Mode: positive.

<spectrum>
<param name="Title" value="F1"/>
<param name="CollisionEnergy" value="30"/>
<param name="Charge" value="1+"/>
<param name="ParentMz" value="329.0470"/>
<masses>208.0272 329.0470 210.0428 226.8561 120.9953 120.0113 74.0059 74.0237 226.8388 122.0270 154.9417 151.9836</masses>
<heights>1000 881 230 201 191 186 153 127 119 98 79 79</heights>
<ann>"C6H10NO5S+" "C9H17N2O7S2+ precursor" "C6H12NO5S+" "" "C3H5O3S+" "C3H6NO2S+" "C2H4NS+" "C2H4NO2+" "" "C3H8NO2S+" "" "C3H6NO2S2+"</ann>
</spectrum>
C9H17N2O7S2+; most likely C9H16N2O7S2 as [M+H]+. No structure assigned. (p = 0.95).
Chance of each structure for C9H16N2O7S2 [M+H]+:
  0.18 NC(CSSCC(NC(=O)C(O)CO)C(=O)O)C(=O)O
  0.05 NC(CSSCC(N)C(=O)OCC(O)C(=O)O)C(=O)O (in silico)
  0.77 not listed

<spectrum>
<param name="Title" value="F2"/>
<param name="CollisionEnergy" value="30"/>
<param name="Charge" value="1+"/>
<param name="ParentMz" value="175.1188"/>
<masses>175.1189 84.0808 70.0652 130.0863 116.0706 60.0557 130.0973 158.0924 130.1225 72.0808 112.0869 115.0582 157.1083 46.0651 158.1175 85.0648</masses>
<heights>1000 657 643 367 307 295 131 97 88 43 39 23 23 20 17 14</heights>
<ann>"C6H15N4O2+ precursor" "C5H10N+" "C4H8N+" "" "C5H10NO2+" "" "C5H12N3O+" "C6H12N3O2+" "" "C4H10N+" "C5H10N3+" "" "" "" "" ""</ann>
</spectrum>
Composition C6H15N4O2+; not identified further. (p = 1.00).

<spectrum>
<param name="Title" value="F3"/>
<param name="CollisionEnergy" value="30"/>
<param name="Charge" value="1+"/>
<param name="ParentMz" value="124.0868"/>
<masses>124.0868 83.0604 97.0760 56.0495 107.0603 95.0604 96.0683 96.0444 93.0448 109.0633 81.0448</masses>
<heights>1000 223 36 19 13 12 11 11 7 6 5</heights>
<ann>"C6H10N3+ precursor" "C4H7N2+" "C5H9N2+" "C3H6N+" "C6H7N2+" "C5H7N2+" "" "" "" "" ""</ann>
</spectrum>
Composition C6H10N3+; not identified further. May be an in-source fragment. (p = 1.00).

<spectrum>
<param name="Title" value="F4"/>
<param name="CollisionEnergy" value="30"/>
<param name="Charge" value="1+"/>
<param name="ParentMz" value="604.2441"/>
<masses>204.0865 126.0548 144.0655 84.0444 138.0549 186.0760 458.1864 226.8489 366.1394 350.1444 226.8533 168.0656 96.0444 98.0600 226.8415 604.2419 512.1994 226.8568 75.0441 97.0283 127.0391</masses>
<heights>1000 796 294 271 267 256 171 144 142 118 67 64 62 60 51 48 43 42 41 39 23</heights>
<ann>"C8H14NO5+" "C6H8NO2+" "C6H10NO3+" "C4H6NO+" "C7H8NO2+" "C8H12NO4+" "C17H32NO13+" "" "C14H24NO10+" "C14H24NO9+" "" "C8H10NO3+" "C5H6NO+" "C5H8NO+" "" "C23H42NO17+ precursor" "" "" "C3H7O2+" "" ""</ann>
</spectrum>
C23H42NO17+; most likely C23H41NO17 as [M+H]+. No structure assigned. Likely class: Organooxygen compounds. (p = 0.95).

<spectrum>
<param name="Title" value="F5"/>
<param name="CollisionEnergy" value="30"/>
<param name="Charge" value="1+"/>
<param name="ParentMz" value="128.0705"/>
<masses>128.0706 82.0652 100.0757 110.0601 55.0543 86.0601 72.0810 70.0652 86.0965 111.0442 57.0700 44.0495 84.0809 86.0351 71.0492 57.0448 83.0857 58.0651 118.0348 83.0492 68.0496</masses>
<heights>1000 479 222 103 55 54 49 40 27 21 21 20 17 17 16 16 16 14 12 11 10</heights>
<ann>"C6H10NO2+ precursor" "C5H8N+" "C5H10NO+" "C6H8NO+" "C4H7+" "C4H8NO+" "C4H10N+" "C4H8N+" "" "C6H7O2+" "C4H9+" "C2H6N+" "" "" "" "" "" "" "" "" ""</ann>
</spectrum>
Composition C6H10NO2+; not identified further. (p = 1.00).

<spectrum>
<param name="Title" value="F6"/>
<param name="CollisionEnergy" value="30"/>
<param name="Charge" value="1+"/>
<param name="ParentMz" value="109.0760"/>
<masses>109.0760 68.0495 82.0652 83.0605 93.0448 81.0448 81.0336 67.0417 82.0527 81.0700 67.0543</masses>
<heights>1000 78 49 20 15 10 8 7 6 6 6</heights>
<ann>"C6H9N2+ precursor" "C4H6N+" "C5H8N+" "C4H7N2+" "C5H5N2+" "C4H5N2+" "" "" "" "" "C5H7+"</ann>
</spectrum>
Composition C6H9N2+; not identified further. (p = 1.00).

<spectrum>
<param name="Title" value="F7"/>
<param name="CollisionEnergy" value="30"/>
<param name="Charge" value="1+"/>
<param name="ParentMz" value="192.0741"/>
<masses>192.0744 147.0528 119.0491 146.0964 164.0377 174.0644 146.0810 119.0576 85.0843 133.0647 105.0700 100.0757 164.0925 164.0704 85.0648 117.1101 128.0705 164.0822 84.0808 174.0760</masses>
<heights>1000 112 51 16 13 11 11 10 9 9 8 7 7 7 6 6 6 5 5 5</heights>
<ann>"C7H11N3NaO2+ precursor" "C6H8N2NaO+" "" "" "" "C7H9N3NaO+" "" "C5H8N2Na+" "" "" "" "C5H10NO+" "" "" "C5H9O+" "" "C6H10NO2+" "" "C5H10N+" ""</ann>
</spectrum>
C7H11N3NaO2+; most likely C7H11N3O2 as [M+Na]+. No structure assigned. (p = 0.99).
Chance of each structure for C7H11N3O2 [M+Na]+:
  0.46 1-Methyl-L-histidine, Cn1cnc(CC(N)C(=O)O)c1
  0.04 3-methylhistidine, Cn1cncc1CC(N)C(=O)O
  0.50 not listed

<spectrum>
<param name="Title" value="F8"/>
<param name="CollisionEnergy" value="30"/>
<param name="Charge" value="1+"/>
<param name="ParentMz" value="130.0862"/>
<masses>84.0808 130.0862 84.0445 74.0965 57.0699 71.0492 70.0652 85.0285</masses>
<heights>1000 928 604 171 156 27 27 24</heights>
<ann>"C5H10N+" "C6H12NO2+ precursor" "C4H6NO+" "C4H12N+" "C4H9+" "" "" ""</ann>
</spectrum>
Composition C6H12NO2+; not identified further. Likely class: Carboxylic acids and derivatives. May be an in-source fragment. (p = 1.00) May be an in-source fragment of F2.

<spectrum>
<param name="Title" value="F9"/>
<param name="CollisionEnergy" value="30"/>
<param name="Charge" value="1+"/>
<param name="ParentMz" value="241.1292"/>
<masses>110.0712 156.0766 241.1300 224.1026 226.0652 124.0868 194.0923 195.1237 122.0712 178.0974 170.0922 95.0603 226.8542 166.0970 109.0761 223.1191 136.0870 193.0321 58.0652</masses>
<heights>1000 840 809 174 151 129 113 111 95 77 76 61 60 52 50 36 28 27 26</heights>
<ann>"C5H8N3+ histidine immonium" "C6H10N3O2+" "C10H17N4O3+ precursor" "C10H14N3O3+" "" "C6H10N3+" "C9H12N3O2+" "C9H15N4O+" "C6H8N3+" "C9H12N3O+" "C7H12N3O2+" "C5H7N2+" "" "C8H12N3O+" "C6H9N2+" "" "" "" ""</ann>
</spectrum>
[M+H]+ of C10H16N4O3: Homocarnosine, NCCCC(=O)NC(Cc1cnc[nH]1)C(=O)O. (p = 0.92).
Chance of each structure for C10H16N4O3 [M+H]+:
  0.92 Homocarnosine, NCCCC(=O)NC(Cc1cnc[nH]1)C(=O)O
  0.08 not listed

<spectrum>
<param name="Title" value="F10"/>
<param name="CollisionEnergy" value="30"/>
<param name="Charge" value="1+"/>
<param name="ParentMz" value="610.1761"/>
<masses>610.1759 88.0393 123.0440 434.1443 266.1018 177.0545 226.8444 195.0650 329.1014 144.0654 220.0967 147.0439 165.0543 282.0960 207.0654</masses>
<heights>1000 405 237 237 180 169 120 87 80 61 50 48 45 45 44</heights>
<ann>"C27H32NO15+ precursor" "C3H6NO2+" "C7H7O2+" "C21H24NO9+" "C13H16NO5+" "C10H9O3+" "" "C10H11O4+" "C18H17O6+" "C6H10NO3+" "C12H14NO3+" "C9H7O2+" "C9H9O3+" "" "C11H11O4+"</ann>
</spectrum>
Best ion formula, uncertain: C27H32NO15+. (p = 0.51).

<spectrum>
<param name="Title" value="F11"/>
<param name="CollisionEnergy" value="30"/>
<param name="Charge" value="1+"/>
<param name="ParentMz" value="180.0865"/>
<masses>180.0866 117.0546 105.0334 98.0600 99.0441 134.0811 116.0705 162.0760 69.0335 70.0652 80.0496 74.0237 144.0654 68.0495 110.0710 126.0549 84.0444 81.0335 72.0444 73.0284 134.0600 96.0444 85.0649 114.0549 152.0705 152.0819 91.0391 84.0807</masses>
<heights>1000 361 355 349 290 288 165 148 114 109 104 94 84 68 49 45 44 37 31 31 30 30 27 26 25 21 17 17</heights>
<ann>"C6H14NO5+ precursor" "C5H9O3+" "" "C5H8NO+" "C5H7O2+" "C5H12NO3+" "C5H10NO2+" "C6H12NO4+" "C4H5O+" "C4H8N+" "C5H6N+" "C2H4NO2+" "C6H10NO3+" "C4H6N+" "" "C6H8NO2+" "C4H6NO+" "C5H5O+" "C3H6NO+" "C3H5O2+" "" "C5H6NO+" "C5H9O+" "C5H8NO2+" "" "" "C3H7O3+" "C5H10N+"</ann>
</spectrum>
C6H14NO5+; most likely C6H13NO5 as [M+H]+. No structure assigned. Likely class: Carboxylic acids and derivatives. (p = 0.95).
Chance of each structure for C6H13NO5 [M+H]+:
  0.04 2-amino-4,5-dihydroxy-4-(hydroxymethyl)pentanoic acid, NC(CC(O)(CO)CO)C(=O)O
  0.03 NC(C(=O)O)C(O)CC(O)CO (in silico)
  0.03 2-amino-4,5,6-trihydroxyhexanoic acid, NC(CC(O)C(O)CO)C(=O)O (in silico)
  0.90 not listed

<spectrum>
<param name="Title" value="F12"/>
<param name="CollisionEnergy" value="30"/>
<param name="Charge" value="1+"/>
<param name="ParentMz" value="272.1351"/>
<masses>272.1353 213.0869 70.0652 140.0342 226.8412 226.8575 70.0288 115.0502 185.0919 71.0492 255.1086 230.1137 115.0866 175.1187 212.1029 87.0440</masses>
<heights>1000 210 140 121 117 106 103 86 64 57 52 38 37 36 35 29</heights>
<ann>"C10H18N5O4+ precursor" "C9H13N2O4+" "C4H8N+" "C6H6NO3+" "" "" "C3H4NO+" "C4H7N2O2+" "C8H13N2O3+" "C4H7O+" "C10H15N4O4+" "C9H16N3O4+" "C5H11N2O+" "C6H15N4O2+" "C9H14N3O3+" "C4H7O2+"</ann>
</spectrum>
Composition C10H18N5O4+; not identified further. Likely class: Carboxylic acids and derivatives. (p = 0.90).
